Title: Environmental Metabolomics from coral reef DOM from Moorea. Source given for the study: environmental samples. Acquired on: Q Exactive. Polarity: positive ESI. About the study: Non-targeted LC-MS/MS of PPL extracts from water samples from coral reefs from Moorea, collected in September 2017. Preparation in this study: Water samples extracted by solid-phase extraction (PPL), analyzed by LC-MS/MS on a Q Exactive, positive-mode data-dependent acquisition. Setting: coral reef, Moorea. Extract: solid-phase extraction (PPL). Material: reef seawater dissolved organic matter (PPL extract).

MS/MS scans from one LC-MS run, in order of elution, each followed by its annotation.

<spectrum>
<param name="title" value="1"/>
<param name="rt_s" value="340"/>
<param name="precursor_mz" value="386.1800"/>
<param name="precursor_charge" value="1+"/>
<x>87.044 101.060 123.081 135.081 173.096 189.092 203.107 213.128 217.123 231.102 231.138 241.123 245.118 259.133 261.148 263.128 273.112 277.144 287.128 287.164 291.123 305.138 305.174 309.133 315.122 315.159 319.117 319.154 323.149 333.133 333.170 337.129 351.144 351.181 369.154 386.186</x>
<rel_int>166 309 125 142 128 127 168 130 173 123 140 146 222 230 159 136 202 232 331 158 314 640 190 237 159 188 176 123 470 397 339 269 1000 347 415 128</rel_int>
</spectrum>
Ion C18H28NO8+, likely [M+NH4]+ of C18H24O8; structure open.
Fragment ions: 87.044 C4H7O2+; 101.060 C5H9O2+; 123.081 C8H11O+; 135.081 C9H11O+; 173.096 C12H13O+; 189.092 C12H13O2+; 203.107 C13H15O2+; 213.128 C15H17O+; 217.123 C14H17O2+; 231.138 C15H19O2+; 241.123 C16H17O2+; 245.118 C15H17O3+; 259.133 C16H19O3+; 261.148 C16H21O3+; 263.128 C15H19O4+; 273.112 C16H17O4+; 277.144 C16H21O4+; 287.128 C17H19O4+; 291.123 C16H19O5+; 305.138 C17H21O5+; 309.133 C16H21O6+; 315.122 C18H19O5+; 319.117 C17H19O6+; 323.149 C17H23O6+; 333.133 C18H21O6+; 337.129 C17H21O7+; 351.144 C18H23O7+; 369.154 C18H25O8+; 386.186 precursor

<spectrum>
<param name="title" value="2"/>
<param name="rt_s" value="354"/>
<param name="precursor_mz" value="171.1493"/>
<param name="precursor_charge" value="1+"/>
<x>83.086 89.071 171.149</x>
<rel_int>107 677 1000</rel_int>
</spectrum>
Ion C9H19N2O+, likely [M+H]+ of C9H18N2O; structure open.
Possible structures for C9H18N2O [M+H]+ (probability): 2-amino-N-cyclohexylpropanamide, CC(N)C(=O)NC1CCCCC1, p=0.08; 2-(methylamino)-N-(1-methylcyclopentyl)acetamide, CNCC(=O)NC1(C)CCCC1, p=0.04; 1-Cyclohexyl-3-ethylurea, CCNC(=O)NC1CCCCC1, p=0.04; not listed, p=0.84
Fragment ions: 83.086 C6H11+; 89.071 C3H9N2O+; 171.149 precursor

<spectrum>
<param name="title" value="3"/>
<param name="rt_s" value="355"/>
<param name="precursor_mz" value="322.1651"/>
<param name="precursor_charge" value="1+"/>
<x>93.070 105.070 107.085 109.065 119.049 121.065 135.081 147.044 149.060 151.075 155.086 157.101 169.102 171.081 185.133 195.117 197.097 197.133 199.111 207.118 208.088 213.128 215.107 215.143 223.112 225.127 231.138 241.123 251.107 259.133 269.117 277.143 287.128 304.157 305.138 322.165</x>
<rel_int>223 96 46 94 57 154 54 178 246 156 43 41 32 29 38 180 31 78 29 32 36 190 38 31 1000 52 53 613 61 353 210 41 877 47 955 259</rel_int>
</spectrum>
The ion is C17H24NO5+.
Fragment ions: 93.070 C7H9+; 105.070 C8H9+; 107.085 C8H11+; 109.065 C7H9O+; 119.049 C8H7O+; 121.065 C8H9O+; 135.081 C9H11O+; 147.044 C9H7O2+; 149.060 C9H9O2+; 151.075 C9H11O2+; 155.086 C12H11+; 157.101 C12H13+; 195.117 C15H15+; 197.133 C15H17+; 213.128 C15H17O+; 223.112 C16H15O+; 225.127 C16H17O+; 231.138 C15H19O2+; 241.123 C16H17O2+; 251.107 C17H15O2+; 259.133 C16H19O3+; 269.117 C17H17O3+; 277.143 C16H21O4+; 287.128 C17H19O4+; 305.138 C17H21O5+; 322.165 precursor

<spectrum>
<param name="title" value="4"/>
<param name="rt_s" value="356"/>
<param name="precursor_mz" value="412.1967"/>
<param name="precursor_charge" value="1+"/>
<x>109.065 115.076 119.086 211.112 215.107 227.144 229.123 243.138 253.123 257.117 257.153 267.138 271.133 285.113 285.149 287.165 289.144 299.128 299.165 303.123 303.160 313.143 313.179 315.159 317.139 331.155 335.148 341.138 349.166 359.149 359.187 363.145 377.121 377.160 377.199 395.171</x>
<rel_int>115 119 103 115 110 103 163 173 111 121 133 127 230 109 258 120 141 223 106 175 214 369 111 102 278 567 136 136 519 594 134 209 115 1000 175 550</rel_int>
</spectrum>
Ion C20H30NO8+, likely [M+NH4]+ of C20H26O8; structure open.
Fragment ions: 109.065 C7H9O+; 115.076 C6H11O2+; 119.086 C9H11+; 211.112 C15H15O+; 215.107 C14H15O2+; 227.144 C16H19O+; 229.123 C15H17O2+; 243.138 C16H19O2+; 253.123 C17H17O2+; 257.153 C17H21O2+; 267.138 C18H19O2+; 271.133 C17H19O3+; 285.113 C17H17O4+; 285.149 C18H21O3+; 287.165 C18H23O3+; 289.144 C17H21O4+; 299.128 C18H19O4+; 299.165 C19H23O3+; 303.123 C17H19O5+; 303.160 C18H23O4+; 313.143 C19H21O4+; 315.159 C19H23O4+; 317.139 C18H21O5+; 331.155 C19H23O5+; 335.148 C18H23O6+; 341.138 C20H21O5+; 349.166 C19H25O6+; 359.149 C20H23O6+; 363.145 C19H23O7+; 377.160 C20H25O7+; 395.171 C20H27O8+

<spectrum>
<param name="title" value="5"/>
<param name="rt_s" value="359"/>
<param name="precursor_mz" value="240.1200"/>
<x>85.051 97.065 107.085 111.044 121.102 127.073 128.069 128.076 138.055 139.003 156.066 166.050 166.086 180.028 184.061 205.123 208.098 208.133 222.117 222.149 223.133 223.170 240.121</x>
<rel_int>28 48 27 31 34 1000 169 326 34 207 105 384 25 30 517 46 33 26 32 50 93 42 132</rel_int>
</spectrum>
Unknown.

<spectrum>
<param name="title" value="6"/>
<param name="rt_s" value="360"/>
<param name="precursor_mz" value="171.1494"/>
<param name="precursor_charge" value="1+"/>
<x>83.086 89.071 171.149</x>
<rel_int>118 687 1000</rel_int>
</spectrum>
Ion C9H19N2O+, likely [M+H]+ of C9H18N2O; structure open.
Possible structures for C9H18N2O [M+H]+ (probability): 3-Cyclohexyl-1,1-dimethylurea, CN(C)C(=O)NC1CCCCC1, p=0.14; 1-Cyclohexyl-3-ethylurea, CCNC(=O)NC1CCCCC1, p=0.05; not listed, p=0.81
Fragment ions: 83.086 C6H11+; 89.071 C3H9N2O+; 171.149 precursor

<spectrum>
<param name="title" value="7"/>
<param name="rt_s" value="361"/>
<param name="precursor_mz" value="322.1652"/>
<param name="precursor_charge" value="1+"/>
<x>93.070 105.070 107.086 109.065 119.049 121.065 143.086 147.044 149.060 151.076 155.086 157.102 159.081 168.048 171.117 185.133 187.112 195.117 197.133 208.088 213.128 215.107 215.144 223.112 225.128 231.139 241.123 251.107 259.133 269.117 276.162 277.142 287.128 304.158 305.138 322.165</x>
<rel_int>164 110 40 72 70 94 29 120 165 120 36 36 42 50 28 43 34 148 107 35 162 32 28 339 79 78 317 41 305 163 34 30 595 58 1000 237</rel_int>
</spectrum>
The ion is C17H24NO5+.
Fragment ions: 93.070 C7H9+; 105.070 C8H9+; 107.086 C8H11+; 109.065 C7H9O+; 119.049 C8H7O+; 121.065 C8H9O+; 147.044 C9H7O2+; 149.060 C9H9O2+; 151.076 C9H11O2+; 159.081 C11H11O+; 185.133 C14H17+; 195.117 C15H15+; 197.133 C15H17+; 213.128 C15H17O+; 223.112 C16H15O+; 225.128 C16H17O+; 231.139 C15H19O2+; 241.123 C16H17O2+; 251.107 C17H15O2+; 259.133 C16H19O3+; 269.117 C17H17O3+; 287.128 C17H19O4+; 305.138 C17H21O5+; 322.165 precursor

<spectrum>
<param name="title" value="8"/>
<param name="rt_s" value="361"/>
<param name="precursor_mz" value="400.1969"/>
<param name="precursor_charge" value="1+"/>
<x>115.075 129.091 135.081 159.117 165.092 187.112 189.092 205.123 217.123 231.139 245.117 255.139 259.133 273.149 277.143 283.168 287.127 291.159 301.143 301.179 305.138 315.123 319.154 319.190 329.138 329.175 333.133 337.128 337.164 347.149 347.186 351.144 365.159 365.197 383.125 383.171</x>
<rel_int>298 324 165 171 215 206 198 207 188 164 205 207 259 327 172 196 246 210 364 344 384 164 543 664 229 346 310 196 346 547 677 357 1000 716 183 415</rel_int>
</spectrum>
Ion C19H30NO8+, likely [M+NH4]+ of C19H26O8; structure open.
Fragment ions: 115.075 C6H11O2+; 129.091 C7H13O2+; 135.081 C9H11O+; 159.117 C12H15+; 165.092 C10H13O2+; 187.112 C13H15O+; 189.092 C12H13O2+; 205.123 C13H17O2+; 217.123 C14H17O2+; 231.139 C15H19O2+; 255.139 C17H19O2+; 259.133 C16H19O3+; 273.149 C17H21O3+; 277.143 C16H21O4+; 287.127 C17H19O4+; 291.159 C17H23O4+; 301.143 C18H21O4+; 305.138 C17H21O5+; 315.123 C18H19O5+; 319.154 C18H23O5+; 329.138 C19H21O5+; 333.133 C18H21O6+; 337.128 C17H21O7+; 337.164 C18H25O6+; 347.149 C19H23O6+; 351.144 C18H23O7+; 365.159 C19H25O7+; 383.171 C19H27O8+
